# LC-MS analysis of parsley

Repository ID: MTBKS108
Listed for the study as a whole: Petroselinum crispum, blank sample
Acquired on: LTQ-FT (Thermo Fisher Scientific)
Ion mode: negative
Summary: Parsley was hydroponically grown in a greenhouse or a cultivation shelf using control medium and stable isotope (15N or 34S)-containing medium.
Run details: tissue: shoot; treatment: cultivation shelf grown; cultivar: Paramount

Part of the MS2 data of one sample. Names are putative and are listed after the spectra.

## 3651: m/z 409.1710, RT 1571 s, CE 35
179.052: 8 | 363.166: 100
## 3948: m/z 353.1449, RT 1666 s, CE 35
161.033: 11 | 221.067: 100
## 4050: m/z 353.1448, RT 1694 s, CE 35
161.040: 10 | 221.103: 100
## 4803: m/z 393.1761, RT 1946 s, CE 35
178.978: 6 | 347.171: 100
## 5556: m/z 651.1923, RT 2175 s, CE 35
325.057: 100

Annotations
3651 (409.1710): Ion formula C17H29O11-; adduct and structure open.
Peak assignments: 363.166 C16H27O9- (loss of CH2O2)
3948 (353.1449): Ion formula C14H25O10-; adduct and structure open.
Peak assignments: 221.067 C8H13O7-
4050 (353.1448): Ion formula C14H25O10-; adduct and structure open. Class: Organooxygen compounds.
Peak assignments: 221.103 C9H17O6-
4803 (393.1761): Ion formula C17H29O10-; adduct and structure open.
Peak assignments: 347.171 C16H27O8- (loss of CH2O2)
5556 (651.1923): Ion formula C30H35O16-; adduct and structure open.
Peak assignments: 325.057 C14H13O9-
